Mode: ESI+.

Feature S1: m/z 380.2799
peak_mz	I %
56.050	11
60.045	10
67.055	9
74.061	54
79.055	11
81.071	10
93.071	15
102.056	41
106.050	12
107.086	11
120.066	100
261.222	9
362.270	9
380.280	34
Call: Peaks explained: 120.066 C4H10NO3+, 102.056 C4H8NO2+, 74.061 C3H8NO+. Level 3: C22H37NO4 | [M+H]+ | FA 18:3 amide of threonine or isomer. RT 1024 s.

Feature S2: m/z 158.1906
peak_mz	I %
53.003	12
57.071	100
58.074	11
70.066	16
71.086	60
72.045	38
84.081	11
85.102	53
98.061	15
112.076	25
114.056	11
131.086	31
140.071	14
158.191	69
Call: Fragment formulas: 85.102 C6H13+, 71.086 C5H11+, 57.071 C4H9+. The ion is C10H24N+. Class: Organonitrogen compounds. RT 957 s.

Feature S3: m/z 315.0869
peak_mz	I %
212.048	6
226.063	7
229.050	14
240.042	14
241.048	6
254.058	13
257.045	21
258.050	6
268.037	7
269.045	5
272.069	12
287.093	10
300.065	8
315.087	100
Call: Peaks explained: 287.093 C16H15O5+, 257.045 C14H9O5+, 229.050 C13H9O4+. The ion is C17H15O6+. May be an in-source fragment. RT 1007 s.

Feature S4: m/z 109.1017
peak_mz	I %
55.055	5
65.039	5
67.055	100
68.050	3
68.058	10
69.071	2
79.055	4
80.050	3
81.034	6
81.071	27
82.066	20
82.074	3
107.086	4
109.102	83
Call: The ion is C8H13+. RT 972 s.

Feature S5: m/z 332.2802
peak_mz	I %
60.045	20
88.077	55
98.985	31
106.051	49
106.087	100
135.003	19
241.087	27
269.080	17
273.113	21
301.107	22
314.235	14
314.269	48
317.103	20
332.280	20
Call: The ion is C18H38NO4+. RT 1003 s.

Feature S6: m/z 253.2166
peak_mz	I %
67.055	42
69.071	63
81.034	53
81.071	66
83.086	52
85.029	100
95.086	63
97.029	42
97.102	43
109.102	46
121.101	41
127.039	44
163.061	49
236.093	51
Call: Precursor ion composition C16H29O2+; no structure assigned. RT 1018 s.

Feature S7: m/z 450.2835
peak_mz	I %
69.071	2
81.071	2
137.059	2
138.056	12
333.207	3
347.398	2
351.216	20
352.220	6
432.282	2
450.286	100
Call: Unknown. RT 959 s.

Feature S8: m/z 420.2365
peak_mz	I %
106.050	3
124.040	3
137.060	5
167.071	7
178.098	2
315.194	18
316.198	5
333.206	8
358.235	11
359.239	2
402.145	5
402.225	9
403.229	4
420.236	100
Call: Likely formula C21H35NO6 ([M+Na]+, ion C21H35NNaO6+). RT 992 s.

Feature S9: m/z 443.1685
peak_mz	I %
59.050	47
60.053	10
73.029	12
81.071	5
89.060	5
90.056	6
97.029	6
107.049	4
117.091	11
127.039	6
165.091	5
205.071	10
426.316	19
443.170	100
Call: Likely formula C22H28O8 ([M+Na]+, ion C22H28NaO8+). Class: Stilbenes. Another ion of the same compound would help confirm this. RT 943 s.

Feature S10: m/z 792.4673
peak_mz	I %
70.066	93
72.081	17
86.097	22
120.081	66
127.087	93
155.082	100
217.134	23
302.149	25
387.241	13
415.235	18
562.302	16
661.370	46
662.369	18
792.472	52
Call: Likely formula C42H61N7O8 ([M+H]+, ion C42H62N7O8+). RT 983 s.

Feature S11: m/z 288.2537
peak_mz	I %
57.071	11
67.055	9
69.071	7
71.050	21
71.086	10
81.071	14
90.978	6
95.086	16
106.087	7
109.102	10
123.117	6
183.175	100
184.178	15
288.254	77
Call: Assigned ions: 183.175 C12H23O+, 71.050 C4H7O+. The ion is C16H34NO3+. RT 949 s.

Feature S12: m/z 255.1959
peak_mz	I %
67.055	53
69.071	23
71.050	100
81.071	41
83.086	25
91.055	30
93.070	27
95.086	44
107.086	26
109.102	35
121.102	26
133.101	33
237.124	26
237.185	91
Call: The ion is C15H27O3+. RT 1014 s.

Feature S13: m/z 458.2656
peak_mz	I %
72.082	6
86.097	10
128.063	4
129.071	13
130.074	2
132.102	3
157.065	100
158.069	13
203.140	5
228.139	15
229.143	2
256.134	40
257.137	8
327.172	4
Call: Fragments: 256.134 C16H18NO2+, 228.139 C15H18NO+, 157.065 C11H9O+. Likely formula C25H35N3O5 ([M+H]+, ion C25H36N3O5+). RT 980 s.

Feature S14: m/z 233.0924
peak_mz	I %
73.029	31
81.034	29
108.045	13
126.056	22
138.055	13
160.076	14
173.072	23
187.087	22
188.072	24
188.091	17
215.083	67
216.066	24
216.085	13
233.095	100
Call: Unknown. RT 1006 s.

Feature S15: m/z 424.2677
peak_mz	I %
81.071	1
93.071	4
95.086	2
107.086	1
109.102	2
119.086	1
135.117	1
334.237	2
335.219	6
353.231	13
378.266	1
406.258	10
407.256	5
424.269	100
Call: Likely formula C21H39NO6 ([M+Na]+, ion C21H39NNaO6+). RT 1021 s.

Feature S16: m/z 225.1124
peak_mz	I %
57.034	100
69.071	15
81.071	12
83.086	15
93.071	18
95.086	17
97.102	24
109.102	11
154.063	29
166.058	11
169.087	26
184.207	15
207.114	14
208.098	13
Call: Likely formula C12H16O4 ([M+H]+, ion C12H17O4+). RT 978 s.

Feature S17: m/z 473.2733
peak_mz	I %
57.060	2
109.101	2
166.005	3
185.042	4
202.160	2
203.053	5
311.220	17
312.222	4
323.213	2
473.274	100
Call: Likely formula C22H42O9 ([M+Na]+, ion C22H42NaO9+). RT 1015 s.

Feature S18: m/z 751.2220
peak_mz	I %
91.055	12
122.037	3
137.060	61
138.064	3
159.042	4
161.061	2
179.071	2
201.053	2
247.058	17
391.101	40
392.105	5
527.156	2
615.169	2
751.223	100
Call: Likely formula C36H40O16 ([M+Na]+, ion C36H40NaO16+). RT 946 s.

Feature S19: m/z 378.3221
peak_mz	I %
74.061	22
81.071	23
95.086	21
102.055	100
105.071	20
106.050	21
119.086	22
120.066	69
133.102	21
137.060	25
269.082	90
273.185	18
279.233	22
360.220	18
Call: The ion is C20H44NO5+. Another ion of the same compound would help confirm this. RT 958 s.

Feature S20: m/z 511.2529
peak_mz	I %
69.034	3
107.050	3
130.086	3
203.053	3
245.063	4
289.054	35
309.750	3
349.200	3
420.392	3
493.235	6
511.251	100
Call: Likely formula C24H40O10 ([M+Na]+, ion C24H40NaO10+). RT 941 s.

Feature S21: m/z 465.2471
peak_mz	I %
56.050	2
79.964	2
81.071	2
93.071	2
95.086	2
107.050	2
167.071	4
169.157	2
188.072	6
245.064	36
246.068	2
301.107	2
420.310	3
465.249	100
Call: Peaks explained: 245.064 C8H14NaO7+, 167.071 C9H11O3+, 107.050 C7H7O+, 81.071 C6H9+. Likely formula C23H38O8 ([M+Na]+, ion C23H38NaO8+). RT 992 s.

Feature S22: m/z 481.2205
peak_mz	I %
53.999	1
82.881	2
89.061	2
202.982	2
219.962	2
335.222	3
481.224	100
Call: Unassigned. RT 996 s.

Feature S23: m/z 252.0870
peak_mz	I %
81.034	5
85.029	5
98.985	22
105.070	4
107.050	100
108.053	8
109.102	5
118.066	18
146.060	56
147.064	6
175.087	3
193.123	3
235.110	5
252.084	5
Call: Assigned ions: 146.060 C9H8NO+, 118.066 C8H8N+, 107.050 C7H7O+, 81.034 C5H5O+. Best ion formula, uncertain: C12H14NO5+. RT 957 s.

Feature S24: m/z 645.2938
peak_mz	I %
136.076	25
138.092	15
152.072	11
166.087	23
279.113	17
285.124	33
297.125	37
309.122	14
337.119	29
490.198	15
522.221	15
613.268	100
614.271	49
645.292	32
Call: Likely formula C35H40N4O8 ([M+H]+, ion C35H41N4O8+). RT 976 s.
Candidates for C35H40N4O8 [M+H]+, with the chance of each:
C=CC1=C(C)C(Cc2[nH]c(C3c4[nH]c(Cc5[nH]c(C=O)c(C)c5CCO)c(C)c4C(=O)C3C(=O)OC)c(CCC(=O)O)c2C)NC1=O (0.30)
none of these (0.70)

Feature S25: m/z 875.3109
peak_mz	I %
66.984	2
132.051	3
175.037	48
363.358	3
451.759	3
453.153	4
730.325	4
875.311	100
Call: No annotation. RT 1029 s.

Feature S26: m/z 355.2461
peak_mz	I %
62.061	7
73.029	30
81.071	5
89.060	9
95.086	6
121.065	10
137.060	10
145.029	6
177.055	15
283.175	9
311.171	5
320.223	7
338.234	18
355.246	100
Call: Likely formula C18H36O5 ([M+Na]+, ion C18H36NaO5+). Class: Fatty Acyls. Another ion of the same compound would help confirm this. RT 945 s.

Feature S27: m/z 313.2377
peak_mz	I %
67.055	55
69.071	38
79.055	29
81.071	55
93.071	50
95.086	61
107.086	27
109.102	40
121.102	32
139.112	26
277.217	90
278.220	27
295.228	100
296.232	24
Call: Level 3: related to FA 18:2;O, with +O (+15.9949 Da). So [M+H]+ of C18H32O4. Treat the relationship as a lead only. RT 972 s.

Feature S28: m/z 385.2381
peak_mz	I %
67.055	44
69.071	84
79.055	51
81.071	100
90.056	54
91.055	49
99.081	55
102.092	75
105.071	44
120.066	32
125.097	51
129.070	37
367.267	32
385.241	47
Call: Fragment formulas: 125.097 C8H13O+, 99.081 C6H11O+, 91.055 C7H7+, 81.071 C6H9+, 79.055 C6H7+, 69.071 C5H9+. The ion is C24H33O4+. RT 982 s.

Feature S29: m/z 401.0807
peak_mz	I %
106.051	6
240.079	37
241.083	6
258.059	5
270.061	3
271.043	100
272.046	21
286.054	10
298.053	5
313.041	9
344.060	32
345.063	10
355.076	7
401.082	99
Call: Not annotated. RT 998 s.

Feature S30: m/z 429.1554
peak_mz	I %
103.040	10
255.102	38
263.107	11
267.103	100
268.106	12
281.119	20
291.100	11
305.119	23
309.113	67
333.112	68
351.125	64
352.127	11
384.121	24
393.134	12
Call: The ion is C23H25O8+. RT 1017 s.

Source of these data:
Sample origin: Cyrtopodium glutiniferum
Mass spectrometer: Q Exactive Plus
Preparation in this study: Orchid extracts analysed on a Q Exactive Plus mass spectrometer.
Dataset: Cyrtopodium glutiniferum Atlantic Forest
Repository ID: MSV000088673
